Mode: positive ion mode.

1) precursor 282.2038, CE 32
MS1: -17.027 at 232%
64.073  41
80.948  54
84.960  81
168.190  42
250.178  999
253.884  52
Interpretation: Unknown. Retention time: 822 s.

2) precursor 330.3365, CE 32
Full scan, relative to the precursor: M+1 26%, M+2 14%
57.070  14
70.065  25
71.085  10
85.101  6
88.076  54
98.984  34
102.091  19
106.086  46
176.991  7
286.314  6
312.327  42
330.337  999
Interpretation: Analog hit: Lauryldiethanolamine | CCCCCCCCCCCCN(CCO)CCO | [M+H]+ | delta +56.0626 | +C4H8. Formula C20H43NO2, [M+H]+. Suggests C4H8 more (longer chain). The scaffold is a hypothesis. Retention time: 840 s.
Peaks: 57.070 = C4H9+; 70.065 = C4H8N+; 71.085 = C5H11+; 85.101 = C6H13+; 88.076 = C4H10NO+; 102.091 = C5H12NO+; 106.086 = C4H12NO2+; 312.327 = C20H42NO+ (H2O lost); 330.337 = C20H44NO2+ precursor

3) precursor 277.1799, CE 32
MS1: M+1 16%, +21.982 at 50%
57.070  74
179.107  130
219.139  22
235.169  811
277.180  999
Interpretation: Ion formula C17H25O3+; adduct and structure open. Confidence 0.99. Retention time: 827 s.
Peaks: 57.070 = C4H9+; 179.107 = C11H15O2+ (C6H10O lost); 235.169 = C15H23O2+ (C2H2O lost); 277.180 = C17H25O3+ precursor

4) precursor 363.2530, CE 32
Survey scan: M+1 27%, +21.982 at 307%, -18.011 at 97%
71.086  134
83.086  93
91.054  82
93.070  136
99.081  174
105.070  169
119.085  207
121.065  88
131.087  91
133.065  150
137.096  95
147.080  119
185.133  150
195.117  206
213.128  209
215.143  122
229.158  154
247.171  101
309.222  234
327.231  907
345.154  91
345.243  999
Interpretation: Ion formula C22H35O4+; adduct and structure open. Confidence 1.00. Retention time: 824 s.
Peaks: 71.086 = C5H11+; 83.086 = C6H11+; 91.054 = C7H7+; 93.070 = C7H9+; 99.081 = C6H11O+; 105.070 = C8H9+; 119.085 = C9H11+; 121.065 = C8H9O+; 133.065 = C9H9O+; 137.096 = C9H13O+; 147.080 = C10H11O+; 185.133 = C14H17+; 195.117 = C15H15+; 215.143 = C15H19O+; 229.158 = C16H21O+; 309.222 = C22H29O+ (3 H2O lost); 327.231 = C22H31O2+ (2 H2O lost); 345.243 = C22H33O3+ (H2O lost)

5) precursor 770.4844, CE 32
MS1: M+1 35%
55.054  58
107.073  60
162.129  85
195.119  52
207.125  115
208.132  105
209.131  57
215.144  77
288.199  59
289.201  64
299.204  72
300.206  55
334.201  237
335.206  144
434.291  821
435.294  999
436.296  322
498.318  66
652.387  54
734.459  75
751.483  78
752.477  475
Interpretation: Unassigned. Retention time: 820 s.

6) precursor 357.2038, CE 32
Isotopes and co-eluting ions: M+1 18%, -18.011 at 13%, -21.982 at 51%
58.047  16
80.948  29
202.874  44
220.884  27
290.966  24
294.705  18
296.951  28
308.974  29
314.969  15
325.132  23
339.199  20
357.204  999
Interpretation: Unassigned. Retention time: 829 s.

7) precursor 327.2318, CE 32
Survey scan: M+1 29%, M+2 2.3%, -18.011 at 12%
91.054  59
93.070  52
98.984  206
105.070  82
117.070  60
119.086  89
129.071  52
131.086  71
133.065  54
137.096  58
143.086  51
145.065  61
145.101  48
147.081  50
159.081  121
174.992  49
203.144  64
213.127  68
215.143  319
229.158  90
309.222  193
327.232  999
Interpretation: Ion formula C22H31O2+; adduct and structure open. Confidence 1.00. Retention time: 827 s.
Peaks: 91.054 = C7H7+; 93.070 = C7H9+; 105.070 = C8H9+; 117.070 = C9H9+; 119.086 = C9H11+; 129.071 = C10H9+; 131.086 = C10H11+; 133.065 = C9H9O+; 137.096 = C9H13O+; 143.086 = C11H11+; 145.065 = C10H9O+; 145.101 = C11H13+; 147.081 = C10H11O+; 159.081 = C11H11O+; 203.144 = C14H19O+; 215.143 = C15H19O+; 229.158 = C16H21O+ (C6H10O lost); 309.222 = C22H29O+ (H2O lost); 327.232 = C22H31O2+ precursor
Possible structures for C22H32O3 [M+H-H2O]+ (probability): 11% 1a,1b-dihomo-15-deoxy-delta-12,14-pgj2, CCCCCC=CC=C1C(=O)C=CC1CC=CCCCCCC(=O)O; 3% CCCCCC=CC=C1C=CC(=O)C1CC=CCCCCCC(=O)O (in silico); 86% none of these

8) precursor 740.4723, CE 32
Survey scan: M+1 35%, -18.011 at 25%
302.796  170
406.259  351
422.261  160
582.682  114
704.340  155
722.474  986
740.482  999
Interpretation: Not annotated. Retention time: 820 s.

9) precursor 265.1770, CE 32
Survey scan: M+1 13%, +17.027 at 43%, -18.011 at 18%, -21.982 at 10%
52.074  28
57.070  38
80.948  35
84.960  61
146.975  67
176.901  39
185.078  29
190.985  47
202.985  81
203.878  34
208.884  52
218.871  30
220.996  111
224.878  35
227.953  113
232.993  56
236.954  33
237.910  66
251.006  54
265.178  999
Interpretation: No confident match or formula. Retention time: 823 s.

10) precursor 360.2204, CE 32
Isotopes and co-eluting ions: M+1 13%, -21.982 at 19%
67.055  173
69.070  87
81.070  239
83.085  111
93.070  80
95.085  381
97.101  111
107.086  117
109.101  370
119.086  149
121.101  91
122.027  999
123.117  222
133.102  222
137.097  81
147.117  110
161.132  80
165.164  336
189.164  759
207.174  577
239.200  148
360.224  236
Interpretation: Ion C18H34NO4S+, likely [M+H]+ of C18H33NO4S; structure open. Class: Carboxylic acids and derivatives. Confidence 0.97. Retention time: 833 s.
Peaks: 67.055 = C5H7+; 69.070 = C5H9+; 81.070 = C6H9+; 83.085 = C6H11+; 93.070 = C7H9+; 95.085 = C7H11+; 97.101 = C7H13+; 107.086 = C8H11+; 109.101 = C8H13+; 119.086 = C9H11+; 121.101 = C9H13+; 122.027 = C3H8NO2S+; 123.117 = C9H15+; 133.102 = C10H13+; 137.097 = C9H13O+; 147.117 = C11H15+; 161.132 = C12H17+; 165.164 = C12H21+; 189.164 = C14H21+; 207.174 = C14H23O+; 360.224 = C18H34NO4S+ precursor

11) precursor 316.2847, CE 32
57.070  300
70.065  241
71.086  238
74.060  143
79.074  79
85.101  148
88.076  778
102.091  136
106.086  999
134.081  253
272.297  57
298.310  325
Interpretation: Ion formula C18H38NO3+; adduct and structure open. Confidence 1.00. Retention time: 824 s.
Peaks: 57.070 = C4H9+; 70.065 = C4H8N+; 71.086 = C5H11+; 74.060 = C3H8NO+; 85.101 = C6H13+; 88.076 = C4H10NO+; 102.091 = C5H12NO+; 106.086 = C4H12NO2+; 134.081 = C5H12NO3+
Possible structures for C18H37NO3 [M+H]+ (probability): 25% N,N-bis(2-hydroxyethyl)tetradecanamide, CCCCCCCCCCCCCC(=O)N(CCO)CCO; 75% none of these

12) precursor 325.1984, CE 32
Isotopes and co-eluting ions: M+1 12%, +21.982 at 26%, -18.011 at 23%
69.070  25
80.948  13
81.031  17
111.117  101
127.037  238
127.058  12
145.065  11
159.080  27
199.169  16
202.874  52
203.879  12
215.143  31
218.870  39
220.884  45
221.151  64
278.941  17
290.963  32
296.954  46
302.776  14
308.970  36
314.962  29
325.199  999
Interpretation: Ion C16H30NaO5+, likely [M+Na]+ of C16H30O5; structure open. Class: Carboxylic acids and derivatives. Confidence 0.91. Retention time: 825 s.
Peaks: 69.070 = C5H9+; 81.031 = C3H6NaO+; 111.117 = C8H15+; 127.037 = C4H8NaO3+; 145.065 = C10H9O+; 159.080 = C11H11O+; 199.169 = C12H23O2+; 215.143 = C15H19O+; 221.151 = C12H22NaO2+; 325.199 = C16H30NaO5+ precursor
Possible structures for C16H30O5 [M+Na]+ (probability): 7% CC(C)C(=O)OCC(C)(C)C(OC(=O)C(C)(C)O)C(C)C (in silico); 3% CC(C)C(=O)OC(C(C)C)C(C)(C)COC(=O)C(C)(C)O (in silico); 90% none of these

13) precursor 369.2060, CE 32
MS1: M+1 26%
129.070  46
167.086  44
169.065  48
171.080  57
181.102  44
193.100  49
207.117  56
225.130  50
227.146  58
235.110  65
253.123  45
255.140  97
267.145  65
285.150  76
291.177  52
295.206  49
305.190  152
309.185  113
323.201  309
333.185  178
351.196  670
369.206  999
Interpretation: Ion formula C23H29O4+; adduct and structure open. Confidence 0.96. Retention time: 830 s.
Peaks: 129.070 = C10H9+; 167.086 = C13H11+; 169.065 = C12H9O+; 171.080 = C12H11O+; 181.102 = C14H13+; 207.117 = C16H15+; 253.123 = C17H17O2+; 285.150 = C18H21O3+ (C5H8O lost); 295.206 = C21H27O+ (C2H2O3 lost); 305.190 = C22H25O+ (CH2O2 + H2O lost); 309.185 = C21H25O2+ (C2H4O2 lost); 323.201 = C22H27O2+ (CH2O2 lost); 333.185 = C23H25O2+ (2 H2O lost); 351.196 = C23H27O3+ (H2O lost); 369.206 = C23H29O4+ precursor

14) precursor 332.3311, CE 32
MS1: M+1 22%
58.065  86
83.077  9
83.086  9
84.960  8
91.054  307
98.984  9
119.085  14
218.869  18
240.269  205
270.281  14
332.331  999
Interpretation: [M]+ of C23H42N: Benzyl-dimethyl-tetradecylammonium, CCCCCCCCCCCCCC[N+](C)(C)Cc1ccccc1, or an isomer much like it. Class: Benzene and substituted derivatives. Confidence 0.95. Retention time: 824 s.
Peaks: 58.065 = C3H8N+; 91.054 = C7H7+; 119.085 = C9H11+; 240.269 = C16H34N+ (C7H8 lost); 332.331 = C23H42N+ precursor
Possible structures for C23H42N [M]+ (probability): 95% Benzyl-dimethyl-tetradecylammonium, CCCCCCCCCCCCCC[N+](C)(C)Cc1ccccc1; 5% none of these

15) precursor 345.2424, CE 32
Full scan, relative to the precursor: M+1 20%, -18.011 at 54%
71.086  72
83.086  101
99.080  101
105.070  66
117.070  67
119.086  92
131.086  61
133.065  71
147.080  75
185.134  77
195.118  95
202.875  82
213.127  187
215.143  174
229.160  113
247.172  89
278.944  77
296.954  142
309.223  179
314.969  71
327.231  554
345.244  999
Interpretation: Ion formula C22H33O3+; adduct and structure open. Confidence 1.00. Retention time: 828 s.
Peaks: 71.086 = C5H11+; 83.086 = C6H11+; 99.080 = C6H11O+; 105.070 = C8H9+; 117.070 = C9H9+; 119.086 = C9H11+; 131.086 = C10H11+; 133.065 = C9H9O+; 147.080 = C10H11O+; 213.127 = C15H17O+; 215.143 = C15H19O+; 229.160 = C16H21O+; 327.231 = C22H31O2+ (H2O lost); 345.244 = C22H33O3+ precursor

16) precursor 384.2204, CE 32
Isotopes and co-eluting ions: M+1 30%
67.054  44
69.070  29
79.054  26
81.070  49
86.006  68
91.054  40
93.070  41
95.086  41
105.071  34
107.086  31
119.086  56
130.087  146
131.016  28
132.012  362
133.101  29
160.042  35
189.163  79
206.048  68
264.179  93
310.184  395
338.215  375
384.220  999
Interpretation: Ion C20H34NO4S+, likely [M+H]+ of C20H33NO4S; structure open. Confidence 0.96. Retention time: 829 s.
Peaks: 67.054 = C5H7+; 69.070 = C5H9+; 79.054 = C6H7+; 81.070 = C6H9+; 86.006 = C3H4NS+; 91.054 = C7H7+; 93.070 = C7H9+; 95.086 = C7H11+; 105.071 = C8H9+; 107.086 = C8H11+; 119.086 = C9H11+; 130.087 = C6H12NO2+; 131.016 = C5H7O2S+; 132.012 = C4H6NO2S+; 133.101 = C10H13+; 160.042 = C6H10NO2S+; 189.163 = C14H21+; 206.048 = C7H12NO4S+; 264.179 = C16H26NS+; 310.184 = C17H28NO2S+ (C3H6O2 lost); 338.215 = C19H32NO2S+ (CH2O2 lost); 384.220 = C20H34NO4S+ precursor

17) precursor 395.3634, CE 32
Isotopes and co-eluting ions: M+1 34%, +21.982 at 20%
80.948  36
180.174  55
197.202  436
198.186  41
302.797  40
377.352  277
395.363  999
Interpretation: Best ion formula, uncertain: C24H47N2O2+. Confidence 0.78. Retention time: 839 s.
Peaks: 197.202 = C12H25N2+; 198.186 = C12H24NO+; 377.352 = C24H45N2O+ (H2O lost); 395.363 = C24H47N2O2+ precursor
Possible structures for C24H46N2O2 [M+H]+ (probability): 35% 1,14-diazacyclohexacosane-2,15-dione, O=C1CCCCCCCCCCCNC(=O)CCCCCCCCCCCN1; 65% none of these

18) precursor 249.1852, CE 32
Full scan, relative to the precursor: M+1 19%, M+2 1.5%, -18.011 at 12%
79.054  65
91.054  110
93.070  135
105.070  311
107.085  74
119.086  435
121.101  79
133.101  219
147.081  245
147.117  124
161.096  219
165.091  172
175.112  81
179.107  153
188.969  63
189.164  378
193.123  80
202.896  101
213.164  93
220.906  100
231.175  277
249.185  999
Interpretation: Ion formula C16H25O2+; adduct and structure open. Confidence 1.00. Retention time: 830 s.
Peaks: 79.054 = C6H7+; 91.054 = C7H7+; 93.070 = C7H9+; 105.070 = C8H9+; 107.085 = C8H11+; 119.086 = C9H11+; 121.101 = C9H13+; 133.101 = C10H13+; 147.081 = C10H11O+; 147.117 = C11H15+; 161.096 = C11H13O+ (C5H12O lost); 165.091 = C10H13O2+ (C6H12 lost); 175.112 = C12H15O+ (C4H10O lost); 179.107 = C11H15O2+ (C5H10 lost); 189.164 = C14H21+ (C2H4O2 lost); 193.123 = C12H17O2+ (C4H8 lost); 213.164 = C16H21+ (2 H2O lost); 231.175 = C16H23O+ (H2O lost); 249.185 = C16H25O2+ precursor

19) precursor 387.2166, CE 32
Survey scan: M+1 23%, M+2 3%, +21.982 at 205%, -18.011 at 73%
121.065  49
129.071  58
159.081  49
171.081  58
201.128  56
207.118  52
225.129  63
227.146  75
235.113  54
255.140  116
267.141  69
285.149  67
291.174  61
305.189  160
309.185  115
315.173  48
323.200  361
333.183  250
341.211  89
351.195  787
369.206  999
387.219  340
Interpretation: Ion formula C23H31O5+; adduct and structure open. Confidence 1.00. Retention time: 830 s.
Peaks: 121.065 = C8H9O+; 129.071 = C10H9+; 159.081 = C11H11O+; 171.081 = C12H11O+; 201.128 = C14H17O+; 285.149 = C18H21O3+; 291.174 = C21H23O+ (C2H8O4 lost); 305.189 = C22H25O+ (CH6O4 lost); 309.185 = C21H25O2+ (C2H6O3 lost); 323.200 = C22H27O2+ (CH2O2 + H2O lost); 341.211 = C22H29O3+ (CH2O2 lost); 351.195 = C23H27O3+ (2 H2O lost); 369.206 = C23H29O4+ (H2O lost); 387.219 = C23H31O5+ precursor

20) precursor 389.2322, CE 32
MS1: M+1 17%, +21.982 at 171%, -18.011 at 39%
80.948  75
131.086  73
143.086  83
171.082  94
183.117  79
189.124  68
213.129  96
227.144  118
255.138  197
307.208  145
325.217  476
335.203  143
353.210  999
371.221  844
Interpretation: Ion formula C23H33O5+; adduct and structure open. Confidence 0.99. Retention time: 842 s.
Peaks: 131.086 = C10H11+; 143.086 = C11H11+; 183.117 = C14H15+; 227.144 = C16H19O+; 255.138 = C17H19O2+; 325.217 = C22H29O2+ (CH2O2 + H2O lost); 353.210 = C23H29O3+ (2 H2O lost); 371.221 = C23H31O4+ (H2O lost)

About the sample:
Organism: Homo sapiens
Instrument: Thermo Q Exactive HF-X Orbitrap
Preparation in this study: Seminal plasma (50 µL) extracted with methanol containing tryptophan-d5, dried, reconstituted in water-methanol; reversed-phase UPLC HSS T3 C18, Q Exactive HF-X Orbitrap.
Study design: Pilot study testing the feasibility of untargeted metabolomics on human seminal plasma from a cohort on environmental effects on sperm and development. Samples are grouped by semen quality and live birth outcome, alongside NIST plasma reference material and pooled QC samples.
Material: seminal plasma
Clinical group: low semen quality
Birth outcome: Live birth
Study: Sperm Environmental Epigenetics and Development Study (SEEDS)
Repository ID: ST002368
